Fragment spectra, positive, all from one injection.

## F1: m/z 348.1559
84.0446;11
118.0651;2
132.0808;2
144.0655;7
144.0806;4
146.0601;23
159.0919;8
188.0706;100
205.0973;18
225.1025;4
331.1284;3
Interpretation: C17H22N3O5+; most likely C17H21N3O5 as [M+H]+. No structure assigned. Likely class: Carboxylic acids and derivatives. Confidence 0.96. Elutes at 4.1 min.
Peaks: m/z 225.1025 C14H13N2O+; m/z 205.0973 C11H13N2O2+; m/z 188.0706 C11H10NO2+; m/z 159.0919 C10H11N2+; m/z 146.0601 C9H8NO+; m/z 144.0655 C6H10NO3+; m/z 84.0446 C4H6NO+

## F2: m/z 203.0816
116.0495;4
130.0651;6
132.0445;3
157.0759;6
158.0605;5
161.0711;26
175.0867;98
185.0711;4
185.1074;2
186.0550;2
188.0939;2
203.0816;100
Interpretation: C11H11N2O2+; most likely C11H10N2O2 as [M+H]+. No structure assigned. Confidence 0.92. Elutes at 2.8 min.
Possible structures for C11H10N2O2 [M+H]+ (probability): 2-(4-methylquinazolin-2-yl)acetic acid, Cc1nc(CC(=O)O)nc2ccccc12 (0.23); not listed (0.77)
Peaks: m/z 203.0816 C11H11N2O2+ (precursor); m/z 185.0711 C11H9N2O+ loss of H2O; m/z 175.0867 C10H11N2O+ loss of CO; m/z 161.0711 C9H9N2O+ loss of C2H2O; m/z 158.0605 C10H8NO+ loss of CH3NO; m/z 157.0759 C10H9N2+ loss of CH2O2; m/z 130.0651 C9H8N+ loss of C2H3NO2; m/z 116.0495 C8H6N+ loss of C3H5NO2

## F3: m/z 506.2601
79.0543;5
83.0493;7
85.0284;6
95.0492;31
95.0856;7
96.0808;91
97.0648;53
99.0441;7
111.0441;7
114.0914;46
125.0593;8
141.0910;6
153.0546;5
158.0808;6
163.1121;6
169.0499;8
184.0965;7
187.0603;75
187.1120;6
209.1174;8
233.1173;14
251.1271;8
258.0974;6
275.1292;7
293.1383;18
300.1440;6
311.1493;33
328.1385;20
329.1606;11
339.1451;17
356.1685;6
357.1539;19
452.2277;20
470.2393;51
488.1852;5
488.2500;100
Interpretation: C23H40NO11+; most likely C23H39NO11 as [M+H]+. No structure assigned. Confidence 0.98. Elutes at 4.1 min.
Peaks: m/z 488.2500 C23H38NO10+ loss of H2O; m/z 470.2393 C23H36NO9+ loss of 2 H2O; m/z 452.2277 C23H34NO8+ loss of 3 H2O; m/z 357.1539 C17H25O8+; m/z 329.1606 C16H25O7+; m/z 328.1385 C15H22NO7+; m/z 311.1493 C16H23O6+; m/z 300.1440 C14H22NO6+; m/z 258.0974 C11H16NO6+; m/z 251.1271 C14H19O4+; m/z 233.1173 C14H17O3+; m/z 209.1174 C12H17O3+; m/z 187.1120 C13H15O+; m/z 187.0603 C8H11O5+; m/z 184.0965 C9H14NO3+; m/z 169.0499 C8H9O4+; m/z 163.1121 C11H15O+; m/z 158.0808 C7H12NO3+; m/z 153.0546 C8H9O3+; m/z 141.0910 C8H13O2+; m/z 125.0593 C7H9O2+; m/z 114.0914 C6H12NO+; m/z 111.0441 C6H7O2+; m/z 99.0441 C5H7O2+; m/z 97.0648 C6H9O+; m/z 96.0808 C6H10N+; m/z 95.0856 C7H11+; m/z 95.0492 C6H7O+; m/z 85.0284 C4H5O2+; m/z 83.0493 C5H7O+; m/z 79.0543 C6H7+

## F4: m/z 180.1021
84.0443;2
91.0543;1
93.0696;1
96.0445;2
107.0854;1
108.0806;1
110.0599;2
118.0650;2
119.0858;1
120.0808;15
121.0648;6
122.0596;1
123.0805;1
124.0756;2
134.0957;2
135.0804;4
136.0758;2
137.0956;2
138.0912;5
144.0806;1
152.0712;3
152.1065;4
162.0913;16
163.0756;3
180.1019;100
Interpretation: C10H14NO2+; most likely C10H13NO2 as [M+H]+. No structure assigned. Confidence 0.92. Elutes at 3.4 min.
Possible structures for C10H13NO2 [M+H]+ (probability): Methyl l-phenylalaninate, COC(=O)C(N)Cc1ccccc1 (0.15); not listed (0.85)
Peaks: m/z 180.1019 C10H14NO2+ (precursor); m/z 163.0756 C10H11O2+ loss of NH3; m/z 162.0913 C10H12NO+ loss of H2O; m/z 152.1065 C9H14NO+ loss of CO; m/z 152.0712 C8H10NO2+ loss of C2H4; m/z 144.0806 C10H10N+ loss of 2 H2O; m/z 138.0912 C8H12NO+ loss of C2H2O; m/z 137.0956 C9H13O+ loss of HNCO; m/z 136.0758 C8H10NO+ loss of C2H4O; m/z 135.0804 C9H11O+ loss of CH3NO; m/z 134.0957 C9H12N+ loss of CH2O2; m/z 124.0756 C7H10NO+ loss of C3H4O; m/z 121.0648 C8H9O+ loss of C2H5NO; m/z 120.0808 C8H10N+ loss of C2H4O2; m/z 118.0650 C8H8N+ loss of C2H6O2; m/z 110.0599 C6H8NO+ loss of C4H6O; m/z 107.0854 C8H11+ loss of C2H3NO2; m/z 96.0445 C5H6NO+ loss of C5H8O; m/z 93.0696 C7H9+ loss of C3H5NO2; m/z 91.0543 C7H7+ loss of C3H7NO2; m/z 84.0443 C4H6NO+ loss of C6H8O

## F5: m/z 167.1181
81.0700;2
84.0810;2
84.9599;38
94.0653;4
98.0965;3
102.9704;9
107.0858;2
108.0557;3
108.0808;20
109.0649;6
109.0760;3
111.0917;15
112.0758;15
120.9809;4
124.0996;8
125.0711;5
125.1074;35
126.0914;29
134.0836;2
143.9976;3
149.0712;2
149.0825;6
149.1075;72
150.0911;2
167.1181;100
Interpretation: Composition C9H15N2O+; not identified further. Confidence 0.95. Elutes at 2.6 min.
Peaks: m/z 167.1181 C9H15N2O+ (precursor); m/z 149.1075 C9H13N2+ loss of H2O; m/z 126.0914 C7H12NO+ loss of C2H3N; m/z 125.1074 C7H13N2+ loss of C2H2O; m/z 125.0711 C6H9N2O+ loss of C3H6; m/z 112.0758 C6H10NO+ loss of C3H5N; m/z 111.0917 C6H11N2+ loss of C3H4O; m/z 109.0760 C6H9N2+ loss of C3H6O; m/z 109.0649 C7H9O+ loss of C2H6N2; m/z 108.0808 C7H10N+ loss of C2H5NO; m/z 98.0965 C6H12N+ loss of C3H3NO; m/z 94.0653 C6H8N+ loss of C3H7NO

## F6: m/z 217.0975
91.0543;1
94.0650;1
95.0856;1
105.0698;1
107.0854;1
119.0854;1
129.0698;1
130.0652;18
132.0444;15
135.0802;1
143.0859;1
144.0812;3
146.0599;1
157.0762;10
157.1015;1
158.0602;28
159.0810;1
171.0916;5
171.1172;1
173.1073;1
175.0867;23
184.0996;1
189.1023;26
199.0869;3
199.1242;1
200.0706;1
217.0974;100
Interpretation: Composition C12H13N2O2+; not identified further. Confidence 1.00. Elutes at 3.4 min.
Peaks: m/z 217.0974 C12H13N2O2+ (precursor); m/z 199.0869 C12H11N2O+ loss of H2O; m/z 189.1023 C11H13N2O+ loss of CO; m/z 175.0867 C10H11N2O+ loss of C2H2O; m/z 171.0916 C11H11N2+ loss of CH2O2; m/z 158.0602 C10H8NO+ loss of C2H5NO; m/z 157.0762 C10H9N2+ loss of C2H4O2; m/z 146.0599 C9H8NO+ loss of C3H5NO; m/z 144.0812 C10H10N+ loss of C2H3NO2; m/z 132.0444 C8H6NO+ loss of C4H7NO; m/z 130.0652 C9H8N+ loss of C3H5NO2

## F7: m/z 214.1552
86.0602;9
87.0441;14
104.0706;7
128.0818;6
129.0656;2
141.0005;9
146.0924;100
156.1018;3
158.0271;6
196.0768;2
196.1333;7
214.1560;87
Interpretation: C10H20N3O2+; most likely C10H19N3O2 as [M+H]+. No structure assigned. Confidence 0.96. Elutes at 3.7 min.
Possible structures for C10H19N3O2 [M+H]+ (probability): CC(C)=CCNC(N)=NCCCC(=O)O (0.21); N-(3-carboxypropyl)-N-(3-methyl-2-butenyl) guanidine, CC(C)=CCN(CCCC(=O)O)C(=N)N (0.10); CC(C)=CCOC(=O)CCCN=C(N)N (in silico) (0.06); not listed (0.63)
Peaks: m/z 214.1560 C10H20N3O2+ (precursor); m/z 146.0924 C5H12N3O2+ loss of C5H8; m/z 128.0818 C5H10N3O+ loss of C5H10O; m/z 104.0706 C4H10NO2+; m/z 87.0441 C4H7O2+; m/z 86.0602 C4H8NO+

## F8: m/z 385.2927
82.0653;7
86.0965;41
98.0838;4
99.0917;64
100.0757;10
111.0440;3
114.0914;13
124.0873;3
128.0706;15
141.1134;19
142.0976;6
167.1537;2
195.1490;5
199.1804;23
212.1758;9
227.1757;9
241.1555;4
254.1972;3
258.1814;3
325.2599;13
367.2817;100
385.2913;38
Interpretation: Level 3: related to the [M+H]+ ion of leupeptin, CC(=O)NC(CC(C)C)C(=O)NC(CC(C)C)C(=O)NC(C=O)CCCN=C(N)N, with -C2H2O (-42.0106 Da). So [M+H]+ of C18H36N6O3. Reads as an acetyl group removed. Treat the relationship as a lead only. Elutes at 3.3 min.
Peaks: m/z 385.2913 C18H37N6O3+ (precursor); m/z 367.2817 C18H35N6O2+ loss of H2O; m/z 325.2599 C17H33N4O2+ loss of CH4N2O; m/z 227.1757 C12H23N2O2+; m/z 212.1758 C11H22N3O+; m/z 195.1490 C11H19N2O+; m/z 167.1537 C10H19N2+; m/z 142.0976 C6H12N3O+; m/z 141.1134 C6H13N4+; m/z 114.0914 C6H12NO+; m/z 100.0757 C5H10NO+; m/z 99.0917 C5H11N2+; m/z 86.0965 C5H12N+; m/z 82.0653 C5H8N+

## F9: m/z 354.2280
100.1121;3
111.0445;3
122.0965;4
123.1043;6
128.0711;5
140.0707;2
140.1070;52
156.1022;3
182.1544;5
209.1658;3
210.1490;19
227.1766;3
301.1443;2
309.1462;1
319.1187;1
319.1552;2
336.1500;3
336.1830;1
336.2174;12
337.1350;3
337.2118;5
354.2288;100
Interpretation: Best ion formula, uncertain: C19H32NO5+. Confidence 0.81. Elutes at 3.4 min.
Peaks: m/z 354.2288 C19H32NO5+ (precursor); m/z 336.2174 C19H30NO4+ loss of H2O; m/z 210.1490 C12H20NO2+; m/z 182.1544 C11H20NO+; m/z 156.1022 C8H14NO2+; m/z 140.1070 C8H14NO+; m/z 140.0707 C7H10NO2+; m/z 128.0711 C6H10NO2+; m/z 122.0965 C8H12N+; m/z 111.0445 C6H7O2+; m/z 100.1121 C6H14N+

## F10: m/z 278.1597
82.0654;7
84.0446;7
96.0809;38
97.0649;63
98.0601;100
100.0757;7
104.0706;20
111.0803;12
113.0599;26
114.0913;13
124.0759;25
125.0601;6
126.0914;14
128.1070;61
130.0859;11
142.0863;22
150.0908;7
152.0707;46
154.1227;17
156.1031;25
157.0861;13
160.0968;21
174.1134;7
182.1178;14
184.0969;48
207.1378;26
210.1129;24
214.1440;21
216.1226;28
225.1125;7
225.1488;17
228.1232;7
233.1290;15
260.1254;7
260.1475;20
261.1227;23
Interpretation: C12H24NO6+; most likely C12H23NO6 as [M+H]+. No structure assigned. Confidence 0.82. Elutes at 2.6 min.
Peaks: m/z 228.1232 C11H18NO4+ loss of CH6O2; m/z 225.1125 C12H17O4+ loss of 2 H2O + NH3; m/z 216.1226 C10H18NO4+ loss of C2H6O2; m/z 214.1440 C11H20NO3+ loss of CH2O2 + H2O; m/z 210.1129 C11H16NO3+ loss of CH8O3; m/z 184.0969 C9H14NO3+ loss of C3H10O3; m/z 182.1178 C10H16NO2+ loss of C2H8O4; m/z 174.1134 C8H16NO3+; m/z 160.0968 C7H14NO3+; m/z 157.0861 C8H13O3+; m/z 154.1227 C9H16NO+; m/z 152.0707 C8H10NO2+; m/z 150.0908 C9H12NO+; m/z 142.0863 C7H12NO2+; m/z 130.0859 C6H12NO2+; m/z 128.1070 C7H14NO+; m/z 126.0914 C7H12NO+; m/z 125.0601 C7H9O2+; m/z 124.0759 C7H10NO+; m/z 114.0913 C6H12NO+; m/z 113.0599 C6H9O2+; m/z 111.0803 C7H11O+; m/z 104.0706 C4H10NO2+; m/z 100.0757 C5H10NO+; m/z 98.0601 C5H8NO+; m/z 97.0649 C6H9O+; m/z 96.0809 C6H10N+; m/z 84.0446 C4H6NO+; m/z 82.0654 C5H8N+

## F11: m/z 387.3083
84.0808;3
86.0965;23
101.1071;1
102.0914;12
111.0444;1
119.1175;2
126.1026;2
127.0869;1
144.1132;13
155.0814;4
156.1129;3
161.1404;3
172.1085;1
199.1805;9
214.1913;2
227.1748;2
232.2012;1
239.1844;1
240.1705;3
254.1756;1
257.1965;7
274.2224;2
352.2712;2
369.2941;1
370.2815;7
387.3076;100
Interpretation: C18H39N6O3+; most likely C18H38N6O3 as [M+H]+. No structure assigned. Confidence 0.76. Elutes at 3.2 min.
Peaks: m/z 387.3076 C18H39N6O3+ (precursor); m/z 370.2815 C18H36N5O3+ loss of NH3; m/z 352.2712 C18H34N5O2+ loss of H2O + NH3; m/z 257.1965 C12H25N4O2+; m/z 240.1705 C12H22N3O2+; m/z 232.2012 C11H26N3O2+; m/z 227.1748 C12H23N2O2+; m/z 214.1913 C11H24N3O+; m/z 199.1805 C11H23N2O+; m/z 161.1404 C6H17N4O+; m/z 156.1129 C7H14N3O+; m/z 155.0814 C7H11N2O2+; m/z 144.1132 C6H14N3O+; m/z 126.1026 C6H12N3+; m/z 119.1175 C5H15N2O+; m/z 102.0914 C5H12NO+; m/z 101.1071 C5H13N2+; m/z 86.0965 C5H12N+; m/z 84.0808 C5H10N+

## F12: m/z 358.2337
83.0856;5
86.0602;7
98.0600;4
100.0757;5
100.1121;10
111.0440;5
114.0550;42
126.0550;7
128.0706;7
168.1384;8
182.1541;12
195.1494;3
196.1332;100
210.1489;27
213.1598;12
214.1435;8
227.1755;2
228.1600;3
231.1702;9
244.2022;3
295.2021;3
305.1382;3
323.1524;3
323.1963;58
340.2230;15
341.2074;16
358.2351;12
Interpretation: C17H32N3O5+; most likely C17H31N3O5 as [M+H]+. No structure assigned. Confidence 0.95. Elutes at 3.6 min.
Peaks: m/z 358.2351 C17H32N3O5+ (precursor); m/z 341.2074 C17H29N2O5+ loss of NH3; m/z 340.2230 C17H30N3O4+ loss of H2O; m/z 323.1963 C17H27N2O4+ loss of H2O + NH3; m/z 231.1702 C11H23N2O3+; m/z 214.1435 C11H20NO3+; m/z 213.1598 C11H21N2O2+; m/z 210.1489 C12H20NO2+; m/z 196.1332 C11H18NO2+; m/z 182.1541 C11H20NO+; m/z 168.1384 C10H18NO+; m/z 128.0706 C6H10NO2+; m/z 126.0550 C6H8NO2+; m/z 114.0550 C5H8NO2+; m/z 111.0440 C6H7O2+; m/z 100.1121 C6H14N+; m/z 100.0757 C5H10NO+; m/z 86.0602 C4H8NO+; m/z 83.0856 C6H11+

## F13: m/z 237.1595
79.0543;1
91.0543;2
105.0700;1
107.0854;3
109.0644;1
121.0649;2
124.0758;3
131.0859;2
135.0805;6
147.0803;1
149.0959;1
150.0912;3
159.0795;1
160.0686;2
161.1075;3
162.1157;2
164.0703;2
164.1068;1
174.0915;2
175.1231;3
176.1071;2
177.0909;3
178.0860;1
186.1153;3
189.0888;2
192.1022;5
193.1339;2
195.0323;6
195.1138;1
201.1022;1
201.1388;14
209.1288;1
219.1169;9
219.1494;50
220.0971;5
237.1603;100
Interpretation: Composition C13H21N2O2+; not identified further. Confidence 0.99. Elutes at 2.9 min.
Peaks: m/z 237.1603 C13H21N2O2+ (precursor); m/z 219.1494 C13H19N2O+ loss of H2O; m/z 201.1388 C13H17N2+ loss of 2 H2O; m/z 192.1022 C11H14NO2+ loss of C2H7N; m/z 177.0909 C11H13O2+ loss of C2H8N2; m/z 176.1071 C11H14NO+ loss of C2H7NO; m/z 175.1231 C11H15N2+ loss of C2H6O2; m/z 174.0915 C11H12NO+ loss of C2H9NO; m/z 161.1075 C10H13N2+ loss of C3H8O2; m/z 150.0912 C9H12NO+ loss of C4H9NO; m/z 135.0805 C9H11O+; m/z 131.0859 C10H11+; m/z 124.0758 C7H10NO+; m/z 121.0649 C8H9O+; m/z 107.0854 C8H11+; m/z 91.0543 C7H7+

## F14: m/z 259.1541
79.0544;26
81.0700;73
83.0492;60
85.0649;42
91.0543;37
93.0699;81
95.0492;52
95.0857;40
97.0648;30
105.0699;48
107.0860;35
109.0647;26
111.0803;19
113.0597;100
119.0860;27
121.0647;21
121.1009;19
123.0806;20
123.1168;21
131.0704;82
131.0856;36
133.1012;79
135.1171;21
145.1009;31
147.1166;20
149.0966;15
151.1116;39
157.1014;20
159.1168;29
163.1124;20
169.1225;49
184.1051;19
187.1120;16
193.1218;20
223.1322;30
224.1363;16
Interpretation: No confident match or formula. Elutes at 4.1 min.

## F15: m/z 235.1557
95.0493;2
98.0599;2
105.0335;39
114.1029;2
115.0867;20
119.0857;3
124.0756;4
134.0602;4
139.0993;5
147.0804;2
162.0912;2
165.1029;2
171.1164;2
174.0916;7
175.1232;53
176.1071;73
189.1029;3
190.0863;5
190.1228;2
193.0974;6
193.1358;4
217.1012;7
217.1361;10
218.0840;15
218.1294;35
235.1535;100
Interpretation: Unknown. Elutes at 3.3 min.

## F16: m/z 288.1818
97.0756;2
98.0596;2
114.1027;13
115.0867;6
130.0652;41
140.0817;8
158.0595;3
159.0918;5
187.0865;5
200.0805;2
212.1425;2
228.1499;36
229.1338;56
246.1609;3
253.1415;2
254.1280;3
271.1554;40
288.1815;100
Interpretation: C15H22N5O+; most likely C15H21N5O as [M+H]+. No structure assigned. Likely class: Indoles and derivatives. Confidence 0.99. Elutes at 3.9 min.
Possible structures for C15H21N5O [M+H]+ (probability): NC(N)=NCCCCNC(=O)Cc1c[nH]c2ccccc12 (0.48); not listed (0.52)
Peaks: m/z 288.1815 C15H22N5O+ (precursor); m/z 271.1554 C15H19N4O+ loss of NH3; m/z 246.1609 C14H20N3O+ loss of CH2N2; m/z 229.1338 C14H17N2O+ loss of CH5N3; m/z 228.1499 C14H18N3+ loss of CH4N2O; m/z 187.0865 C11H11N2O+; m/z 159.0918 C10H11N2+; m/z 158.0595 C10H8NO+; m/z 140.0817 C6H10N3O+; m/z 130.0652 C9H8N+; m/z 115.0867 C5H11N2O+; m/z 114.1027 C5H12N3+

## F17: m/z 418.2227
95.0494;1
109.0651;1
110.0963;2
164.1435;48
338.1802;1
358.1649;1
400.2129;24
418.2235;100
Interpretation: Composition C23H32NO6+; not identified further. Confidence 0.96. Elutes at 3.2 min.
Peaks: m/z 418.2235 C23H32NO6+ (precursor); m/z 400.2129 C23H30NO5+ loss of H2O; m/z 164.1435 C11H18N+; m/z 110.0963 C7H12N+

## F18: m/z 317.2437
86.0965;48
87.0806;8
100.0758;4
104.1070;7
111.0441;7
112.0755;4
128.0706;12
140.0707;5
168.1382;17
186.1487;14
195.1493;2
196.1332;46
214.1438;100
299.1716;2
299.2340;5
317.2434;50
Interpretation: C16H33N2O4+; most likely C16H32N2O4 as [M+H]+. No structure assigned. Likely class: Fatty Acyls. Confidence 0.91. Elutes at 3.5 min.
Possible structures for C16H32N2O4 [M+H]+ (probability): O=C(CCCCC(=O)NCCCCCO)NCCCCCO (in silico) (0.15); not listed (0.85)
Peaks: m/z 317.2434 C16H33N2O4+ (precursor); m/z 299.2340 C16H31N2O3+ loss of H2O; m/z 214.1438 C11H20NO3+; m/z 186.1487 C10H20NO2+; m/z 168.1382 C10H18NO+; m/z 140.0707 C7H10NO2+; m/z 128.0706 C6H10NO2+; m/z 111.0441 C6H7O2+; m/z 104.1070 C5H14NO+; m/z 100.0758 C5H10NO+; m/z 87.0806 C5H11O+; m/z 86.0965 C5H12N+

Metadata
Source given for the study: environmental samples
Mass spectrometer: Q Exactive
Study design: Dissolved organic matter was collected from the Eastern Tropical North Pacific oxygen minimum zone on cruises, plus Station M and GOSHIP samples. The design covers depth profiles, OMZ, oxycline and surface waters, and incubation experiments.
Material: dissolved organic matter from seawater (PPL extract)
Extract: solid phase extraction (PPL), methanol
Method: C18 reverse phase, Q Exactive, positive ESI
Dataset: Lab ETNP 2017 and 2018
